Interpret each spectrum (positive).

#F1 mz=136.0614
- 136.0609 (48) (precursor)
- 120.0374 (8)
- 119.0352 (100) (C5H3N4+ (NH3 lost))
- 110.0345 (5)
- 109.0531 (4)
- 94.0397 (6) (C4H4N3+ (CH2N2 lost))
- 92.0245 (19) (C4H2N3+ (CH4N2 lost))
Which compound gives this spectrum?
[M+H]+, C5H5N5, Nc1ncnc2[nH]cnc12, Adenine [level 2]. Compound class: Organoheterocyclic compounds > Imidazopyrimidines. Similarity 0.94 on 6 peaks. RT = 0.3 min

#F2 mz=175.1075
- 159.0838 (4)
- 158.0814 (43) (C7H12NO3+ (NH3 lost))
- 130.0873 (14)
- 130.0496 (6) (C5H8NO3+ (C2H7N lost))
- 128.1072 (4)
- 85.0287 (8) (C4H5O2+ (C3H10N2O lost))
- 84.0806 (7)
- 84.0443 (100) (C4H6NO+ (C3H9NO2 lost))
- 83.0603 (4)
Which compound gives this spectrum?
Theanine, C7H14N2O3, [M+H]+, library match (level 2). SMILES CCNC(=O)CCC(N)C(=O)O. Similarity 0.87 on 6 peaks. RT = 0.3 min

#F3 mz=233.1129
- 187.1443 (3)
- 170.0817 (13) (C8H12NO3+ (CH5NO2 lost))
- 159.0840 (4)
- 158.0811 (100) (C7H12NO3+ (C2H5NO2 lost))
- 142.0859 (25) (C7H12NO2+ (C2H5NO3 lost))
- 142.0497 (14) (C6H8NO3+ (C3H9NO2 lost))
- 130.0849 (12)
- 130.0479 (4)
- 124.0747 (11) (C7H10NO+ (C2H7NO4 lost))
- 114.0549 (15) (C5H8NO2+ (C4H9NO3 lost))
- 112.0754 (7) (C6H10NO+ (C3H7NO4 lost))
- 110.0712 (7)
- 96.0805 (6) (C6H10N+ (C3H7NO5 lost))
- 96.0444 (7) (C5H6NO+ (C4H11NO4 lost))
- 85.0288 (4)
- 84.0448 (10) (C4H6NO+ (C5H11NO4 lost))
What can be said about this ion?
Ion C9H17N2O5+, likely [M+H]+ of C9H16N2O5; structure open. Likely class: Carboxylic acids and derivatives. (p = 0.91). RT = 0.3 min

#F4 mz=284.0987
- 153.0395 (11) (C5H5N4O2+ (C5H9NO3 lost))
- 152.0564 (100) (C5H6N5O+ (C5H8O4 lost))
- 135.0297 (15) (C5H3N4O+ (C5H11NO4 lost))
- 110.0333 (4)
Identity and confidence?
Ion C10H14N5O5+, likely [M+H]+ of C10H13N5O5; structure open. Likely class: Purine nucleosides. (p = 1.00). RT = 0.4 min.
Candidates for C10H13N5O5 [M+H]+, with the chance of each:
  43% Guanosine, Nc1nc2c(ncn2C2OC(CO)C(O)C2O)c(=O)[nH]1
  57% not listed

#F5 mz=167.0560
- 167.0558 (20) (precursor)
- 150.0302 (19) (C6H4N3O2+ (NH3 lost))
- 149.0461 (5) (C6H5N4O+ (H2O lost))
- 142.0602 (3)
- 125.0525 (4)
- 124.0503 (100) (C5H6N3O+ (HNCO lost))
- 96.0555 (5) (C4H6N3+ (C2HNO2 lost))
What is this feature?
Ion C6H7N4O2+, likely [M+H]+ of C6H6N4O2; structure open. (p = 1.00). RT = 0.4 min.
Candidates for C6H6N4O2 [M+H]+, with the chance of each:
  12% 7-methylxanthine, Cn1cnc2nc(O)nc(O)c21
  5% Cn1c(O)nc(O)c2ncnc1-2 (in silico)
  83% not listed

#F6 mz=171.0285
- 153.0188 (44) (C7H5O4+ (H2O lost))
- 143.0318 (6)
- 135.0043 (3)
- 127.0377 (6)
- 126.0302 (9)
- 125.0225 (22) (C6H5O3+ (CH2O2 lost))
- 109.0286 (39) (C6H5O2+ (CH2O3 lost))
- 108.0187 (3)
- 107.0123 (100)
- 97.0282 (17) (C5H5O2+ (C2H2O3 lost))
- 81.0340 (64) (C5H5O+ (C2H2O4 lost))
- 79.0190 (23)
- 69.0351 (4)
What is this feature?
Level 3: C7H6O5 | [M+H]+ | Gallic acid or isomer | O=C(O)c1cc(O)c(O)c(O)c1. Belongs to Benzenoids > Benzene and substituted derivatives. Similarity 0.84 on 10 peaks. RT = 0.4 min

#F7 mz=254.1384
- 195.0632 (8)
- 177.0549 (8) (C10H9O3+ (C3H11NO lost))
- 154.0589 (5)
- 153.0542 (100) (C8H9O3+ (C5H11NO lost))
- 153.0217 (3)
- 149.0594 (69) (C9H9O2+ (C4H11NO2 lost))
- 125.0594 (34) (C7H9O2+ (C6H11NO2 lost))
- 119.0484 (7) (C8H7O+ (C5H13NO3 lost))
- 111.0444 (7) (C6H7O2+ (C7H13NO2 lost))
- 93.0335 (16) (C6H5O+ (C7H15NO3 lost))
- 91.0548 (5) (C7H7+ (C6H13NO4 lost))
Annotation?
Composition C13H20NO4+; not identified further. (p = 0.99). RT = 0.5 min

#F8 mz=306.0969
- 306.0966 (46) (precursor)
- 169.0671 (8)
- 168.0650 (100) (C8H10NO3+ (C7H6O3 lost))
- 165.0430 (5)
- 163.0402 (6)
- 151.0388 (3)
- 150.0517 (4)
- 139.0385 (47) (C7H7O3+ (C8H9NO3 lost))
- 138.0548 (25) (C7H8NO2+ (C8H8O4 lost))
- 133.0279 (4) (C8H5O2+ (C7H11NO4 lost))
- 122.0592 (10) (C7H8NO+ (C8H8O5 lost))
What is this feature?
Ion C15H16NO6+, likely [M+H]+ of C15H15NO6; structure open. (p = 0.96). RT = 0.5 min.
Candidates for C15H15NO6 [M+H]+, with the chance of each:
  15% Nc1c(O)cc(C2Oc3cc(O)cc(O)c3CC2O)cc1O
  4% Nc1cc(C2Oc3cc(O)cc(O)c3CC2O)cc(O)c1O (in silico)
  81% not listed

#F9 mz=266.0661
- 248.0516 (12)
- 221.0639 (7)
- 220.0602 (62) (C11H10NO4+ (CH2O2 lost))
- 203.0535 (4)
- 202.0490 (100) (C11H8NO3+ (CH2O2 + H2O lost))
- 192.0664 (19) (C10H10NO3+ (C2H2O3 lost))
- 190.0486 (3)
- 178.0484 (4)
- 176.0733 (6)
- 176.0332 (6) (C9H6NO3+ (C3H6O3 lost))
- 175.0585 (6)
- 174.0542 (89) (C10H8NO2+ (C2H4O4 lost))
- 164.0347 (12) (C8H6NO3+ (C4H6O3 lost))
- 153.0421 (3)
- 148.0749 (14) (C9H10NO+ (C3H2O5 lost))
- 146.0588 (19)
- 136.0373 (5)
- 131.0493 (3)
- 118.0663 (5)
What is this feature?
Ion C12H12NO6+, likely [M+H]+ of C12H11NO6; structure open. (p = 0.80). RT = 0.6 min

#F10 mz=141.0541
- 141.0544 (26) (precursor)
- 127.0343 (13)
- 126.0307 (100) (C6H6O3+•)
- 98.0371 (4)
- 97.0273 (10) (C5H5O2+ (C2H4O lost))
- 71.0147 (8)
Which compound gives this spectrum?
Ion C7H9O3+, likely [M+H]+ of C7H8O3; structure open. Likely class: Pyrans. (p = 0.99). RT = 1.1 min.
Candidates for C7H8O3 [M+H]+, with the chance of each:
  24% Ethyl maltol, CCc1occc(=O)c1O
  14% 3-Methoxy-2-methyl-4H-pyran-4-one, COc1c(C)occc1=O
  10% 3-ethyl-5-hydroxypyran-4-one, CCc1cocc(O)c1=O
  52% not listed

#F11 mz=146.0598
- 146.0603 (100) (precursor)
- 128.0462 (5)
- 118.0644 (13) (C8H8N+ (CO lost))
- 117.0574 (20) (C8H7N+•)
- 91.0547 (11) (C7H7+ (C2HNO lost))
Annotation?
Composition C9H8NO+; not identified further. (p = 1.00). RT = 1.2 min

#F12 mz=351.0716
- 333.0591 (41) (C16H13O8+ (H2O lost))
- 315.0500 (11) (C16H11O7+ (2 H2O lost))
- 208.0330 (5)
- 207.0307 (9)
- 205.0481 (18) (C11H9O4+ (C5H6O5 lost))
- 195.0620 (6)
- 183.0295 (24) (C8H7O5+ (C8H8O4 lost))
- 181.0461 (7)
- 177.0561 (8)
- 177.0182 (8) (C9H5O4+ (C7H10O5 lost))
- 166.0209 (11)
- 165.0181 (100) (C8H5O4+ (C8H10O5 lost))
- 163.0400 (28)
- 153.0194 (22)
- 151.0399 (8)
- 141.0164 (6)
- 139.0389 (47) (C7H7O3+)
- 107.0492 (6) (C7H7O+)
Annotation?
Composition C16H15O9+; not identified further. (p = 0.98). RT = 1.4 min.
Candidates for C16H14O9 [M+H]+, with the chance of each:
  13% O=C(O)c1c(O)cc2c(c1O)CC(O)C(c1cc(O)c(O)c(O)c1)O2
  87% not listed

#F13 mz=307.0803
- 195.0651 (12) (C10H11O4+ (C5H4O3 lost))
- 181.0495 (5) (C9H9O4+ (piece *C1Oc2cc(O)cc(O)c2CC1O))
- 177.0560 (9)
- 163.0393 (18) (C9H7O3+ (C6H8O4 lost))
- 159.0433 (7) (C10H7O2+ (C5H8O5 lost))
- 149.0588 (3) (C9H9O2+ (C6H6O5 lost))
- 140.0407 (5)
- 139.0388 (100) (C7H7O3+ (C8H8O4 lost))
- 135.0456 (6)
- 131.0481 (3)
- 123.0465 (3)
- 107.0491 (3)
What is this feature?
Neutral formula C15H14O7 ([M+H]+); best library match Epigallocatechin, SMILES Oc1cc(O)c2c(c1)OC(c1cc(O)c(O)c(O)c1)C(O)C2. Compound class: Phenylpropanoids and polyketides / Flavonoids. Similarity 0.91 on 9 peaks. RT = 1.4 min

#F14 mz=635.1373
- 531.0795 (4)
- 393.0479 (7)
- 381.0518 (11)
- 375.0363 (4)
- 364.0439 (3)
- 363.0386 (14)
- 347.0733 (3)
- 345.0271 (6) (C7H14NaO14+)
- 344.0660 (3)
- 335.0586 (11)
- 330.0645 (20)
- 329.0633 (100)
- 326.0572 (6)
- 307.0790 (5)
- 251.0403 (3)
- 181.0486 (6) (C9H9O4+)
- 140.0396 (6)
- 139.0385 (56) (C7H7O3+)
What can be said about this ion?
Composition C30H28NaO14+; not identified further. (p = 1.00). RT = 1.5 min

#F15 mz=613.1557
- 308.0851 (7)
- 307.0807 (39) (C15H15O7+)
- 289.0701 (6) (C15H13O6+)
- 223.0596 (4) (C11H11O5+)
- 181.0490 (14) (C9H9O4+)
- 169.0493 (8) (C8H9O4+)
- 163.0388 (7) (C9H7O3+)
- 151.0374 (7)
- 140.0421 (8)
- 139.0385 (100) (C7H7O3+)
What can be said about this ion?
Composition C30H29O14+; not identified further. Likely class: Flavonoids. (p = 1.00). RT = 1.5 min.
Candidates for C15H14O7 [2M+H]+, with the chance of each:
  30% Epigallocatechin, Oc1cc(O)c2c(c1)OC(c1cc(O)c(O)c(O)c1)C(O)C2
  70% not listed

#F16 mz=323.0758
- 259.0620 (5)
- 247.0604 (5) (C13H11O5+ (C2H4O3 lost))
- 245.0432 (18) (C13H9O5+ (C2H6O3 lost))
- 241.0463 (7)
- 229.0495 (5) (C13H9O4+ (C2H6O4 lost))
- 219.0636 (9) (C12H11O4+ (C3H4O4 lost))
- 218.0553 (7)
- 217.0488 (80) (C12H9O4+ (C3H6O4 lost))
- 201.0543 (15) (C12H9O3+ (C3H6O5 lost))
- 191.0703 (12) (C11H11O3+ (C4H4O5 lost))
- 189.0543 (24) (C11H9O3+ (C4H6O5 lost))
- 183.0287 (15) (C8H7O5+ (C7H8O3 lost))
- 163.0382 (32) (C9H7O3+ (C6H8O5 lost))
- 161.0573 (7)
- 154.0255 (6)
- 151.0375 (8)
- 149.0207 (4)
- 140.0440 (6)
- 139.0388 (100) (C7H7O3+ (C8H8O5 lost))
- 137.0231 (15) (C7H5O3+ (C8H10O5 lost))
- 125.0251 (8)
- 111.0437 (5) (C6H7O2+)
Annotation?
Ion C15H15O8+, likely [M+H]+ of C15H14O8; structure open. (p = 0.99). RT = 1.6 min.
Candidates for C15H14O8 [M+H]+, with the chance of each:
  24% O=C(O)CC1OC(=O)C=C1C1Oc2cc(O)cc(O)c2CC1O
  11% O=C1C=C(C2Oc3cc(O)cc(O)c3CC2O)CC(C(=O)O)O1
  8% O=C(O)CC12OC(=O)CC1OC1Cc3c(O)cc(O)cc3OC12
  6% Leucodelphinidin, Oc1cc(O)c2c(c1)OC(c1cc(O)c(O)c(O)c1)C(O)C2O
  4% Oc1cc(O)c(C2Oc3cc(O)cc(O)c3C(O)C2O)c(O)c1
  47% not listed

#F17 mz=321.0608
- 275.0556 (8) (C14H11O6+ (CH2O2 lost))
- 247.0603 (5) (C13H11O5+ (C2H2O3 lost))
- 245.0416 (9)
- 229.0473 (9)
- 219.0678 (5)
- 217.0491 (50) (C12H9O4+ (C3H4O4 lost))
- 213.0561 (6)
- 201.0542 (15) (C12H9O3+ (C3H4O5 lost))
- 191.0685 (8)
- 189.0544 (10) (C11H9O3+ (C4H4O5 lost))
- 183.0284 (28) (C8H7O5+ (C7H6O3 lost))
- 163.0390 (25) (C9H7O3+ (C6H6O5 lost))
- 161.0589 (6) (C10H9O2+ (C5H4O6 lost))
- 154.0241 (12)
- 151.0383 (10) (C8H7O3+ (C7H6O5 lost))
- 150.0298 (6)
- 149.0232 (8) (C8H5O3+ (C7H8O5 lost))
- 140.0418 (7)
- 139.0385 (100) (C7H7O3+ (C8H6O5 lost))
- 137.0234 (23) (C7H5O3+ (C8H8O5 lost))
- 125.0236 (14) (C6H5O3+ (C9H8O5 lost))
- 123.0427 (7)
Identity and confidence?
Ion C15H13O8+, likely [M+H]+ of C15H12O8; structure open. (p = 0.76). RT = 1.6 min

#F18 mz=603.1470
- 467.0669 (4)
- 377.0537 (4)
- 366.0562 (6)
- 365.0533 (18)
- 348.0481 (4)
- 347.0440 (28)
- 343.0476 (7)
- 329.0341 (6)
- 317.0613 (7) (C14H14NaO7+)
- 314.0702 (7)
- 313.0681 (56) (C15H14NaO6+)
- 312.0529 (5)
- 310.0554 (6)
- 291.0849 (8)
- 273.0741 (5)
- 252.0406 (4)
- 236.0352 (6)
- 227.0220 (6)
- 165.0529 (11) (C7H10NaO3+)
- 147.0449 (4)
- 139.0380 (100) (C7H7O3+)
- 123.0435 (6) (C7H7O2+)
Which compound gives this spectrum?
Composition C30H28NaO12+; not identified further. (p = 0.98). RT = 1.7 min

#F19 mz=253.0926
- 253.0943 (6) (precursor)
- 208.0905 (7)
- 207.0869 (100) (C9H11N4O2+ (CH2O2 lost))
- 163.0980 (4)
- 150.0659 (56) (C7H8N3O+ (C3H5NO3 lost))
- 134.0680 (5)
- 124.0879 (3)
- 122.0727 (11) (C8H10O+•)
Annotation?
Ion C10H13N4O4+, likely [M+H]+ of C10H12N4O4; structure open. Likely class: Imidazopyrimidines. (p = 0.99). RT = 2.0 min.
Candidates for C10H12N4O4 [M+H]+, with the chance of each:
  19% 2-(1,3,7-trimethyl-2,6-dioxopurin-8-yl)acetic acid, Cn1c(=O)c2c(nc(CC(=O)O)n2C)n(C)c1=O
  10% CC(C(=O)O)c1nc2c([nH]1)c(=O)n(C)c(=O)n2C (in silico)
  4% 2-(1,3,9-trimethyl-2,6-dioxopurin-8-yl)acetic acid, Cn1c(=O)c2nc(CC(=O)O)n(C)c2n(C)c1=O
  67% not listed

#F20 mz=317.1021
- 207.0649 (10) (C11H11O4+ (C6H6O2 lost))
- 195.0876 (5)
- 179.0704 (6) (C10H11O3+ (C7H6O3 lost))
- 171.0978 (4)
- 166.0593 (5)
- 165.0544 (100) (C9H9O3+ (C8H8O3 lost))
- 161.0595 (9) (C10H9O2+ (C7H8O4 lost))
- 153.0550 (4) (C8H9O3+ (C9H8O3 lost))
- 147.0438 (14) (C9H7O2+ (C8H10O4 lost))
- 123.0440 (29) (C7H7O2+ (C10H10O4 lost))
- 119.0471 (6)
Identity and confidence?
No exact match. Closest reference: 3`,4,4`,5,7-Pentahydroxyflavan, Oc1cc(O)c2c(c1)OC(c1ccc(O)c(O)c1)CC2O ([M+H]+ 291.0863), shifted by +26.0157 (+C2H2). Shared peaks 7, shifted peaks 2. Ion C17H17O6+, neutral C17H16O6. Probably C2H2 more (two carbons and a double bond); the site is not known. The link is tentative. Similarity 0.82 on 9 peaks. RT = 2.0 min

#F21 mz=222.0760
- 222.0743 (4) (precursor)
- 205.0678 (5)
- 204.0646 (100) (C11H10NO3+ (H2O lost))
- 186.0560 (18)
- 176.0714 (12) (C10H10NO2+ (CH2O2 lost))
- 166.0495 (12) (C8H8NO3+ (C3H4O lost))
- 153.0417 (6)
- 149.0813 (3)
- 148.0751 (49) (C9H10NO+ (C2H2O3 lost))
- 148.0388 (7) (C8H6NO2+ (C3H6O2 lost))
- 136.0399 (13) (C7H6NO2+ (C4H6O2 lost))
- 130.0665 (9)
- 120.0808 (6) (C8H10N+ (C3H2O4 lost))
What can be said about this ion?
Ion C11H12NO4+, likely [M+H]+ of C11H11NO4; structure open. (p = 0.91). RT = 2.9 min.
Candidates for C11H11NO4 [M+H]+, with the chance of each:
  15% 2-hydroxy-5-(2-methylprop-2-enoylamino)benzoic acid, C=C(C)C(=O)Nc1ccc(O)c(C(=O)O)c1
  5% O=C1CCCNc2cc(C(=O)O)ccc2O1
  4% 5-[[(E)-but-2-enoyl]amino]-2-hydroxybenzoic acid, CC=CC(=O)Nc1ccc(O)c(C(=O)O)c1
  76% not listed

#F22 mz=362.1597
- 318.1041 (5)
- 317.1012 (26) (C17H17O6+ (C2H7N lost))
- 207.0643 (13) (C11H11O4+ (C8H13NO2 lost))
- 195.0648 (4)
- 179.0694 (4)
- 166.0567 (8)
- 165.0538 (100) (C9H9O3+ (C10H15NO3 lost))
- 153.0545 (5) (C8H9O3+)
- 147.0425 (11)
- 123.0443 (16) (C7H7O2+)
Best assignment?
Composition C19H24NO6+; not identified further. (p = 0.95). RT = 3.0 min

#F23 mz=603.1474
- 366.0580 (4)
- 365.0524 (17)
- 361.0566 (4) (C17H13O9+)
- 348.0458 (3)
- 347.0435 (16)
- 343.0493 (5)
- 331.0797 (5)
- 329.0307 (7) (C16H9O8+)
- 328.0696 (7)
- 319.0659 (5) (C12H15O10+)
- 315.0739 (4)
- 314.0724 (19)
- 313.0678 (100) (C15H14NaO6+)
- 310.0592 (9)
- 292.0879 (3)
- 291.0865 (11) (C15H15O6+)
- 273.0742 (3)
- 252.0441 (4)
- 165.0531 (4)
- 147.0437 (3)
- 139.0383 (42) (C7H7O3+)
- 123.0455 (5)
Best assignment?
Composition C30H28NaO12+; not identified further. Likely class: Flavonoids. (p = 0.98). RT = 3.1 min

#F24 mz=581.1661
- 292.0891 (19)
- 291.0860 (100) (C15H15O6+)
- 273.0749 (5) (C15H13O5+)
- 249.0754 (3)
- 207.0650 (13) (C11H11O4+)
- 169.0481 (3)
- 165.0542 (22) (C9H9O3+)
- 147.0435 (9) (C9H7O2+)
- 140.0420 (8)
- 139.0387 (95) (C7H7O3+)
- 123.0439 (30) (C7H7O2+)
What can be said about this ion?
Composition C30H29O12+; not identified further. Likely class: Flavonoids. (p = 1.00). RT = 3.1 min

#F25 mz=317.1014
- 317.1051 (3) (precursor)
- 207.0646 (16) (C11H11O4+ (C6H6O2 lost))
- 195.0650 (4)
- 179.0699 (6) (C10H11O3+ (C7H6O3 lost))
- 177.0542 (4) (C10H9O3+ (C7H8O3 lost))
- 166.0575 (6)
- 165.0540 (100) (C9H9O3+ (C8H8O3 lost))
- 161.0580 (10)
- 153.0532 (7)
- 147.0431 (27) (C9H7O2+ (C8H10O4 lost))
- 143.0491 (3) (C10H7O+ (C7H10O5 lost))
- 123.0436 (46) (C7H7O2+ (C10H10O4 lost))
- 119.0483 (6) (C8H7O+ (C9H10O5 lost))
Best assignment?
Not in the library, but it fragments like 3`,4,4`,5,7-Pentahydroxyflavan (Oc1cc(O)c2c(c1)OC(c1ccc(O)c(O)c1)CC2O) offset by +26.0157 = +C2H2. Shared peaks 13, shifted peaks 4. Formula C17H16O6, [M+H]+. Suggests C2H2 more (two carbons and a double bond). The scaffold is a hypothesis. RT = 3.1 min

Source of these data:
Source given for the study: food metagenome
Mass spectrometer: maXis
Extract: ethanol
Material: food and beverage
Method: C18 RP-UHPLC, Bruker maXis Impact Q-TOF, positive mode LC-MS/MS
Title: Global Foodomics dataset 3500
Tags: food
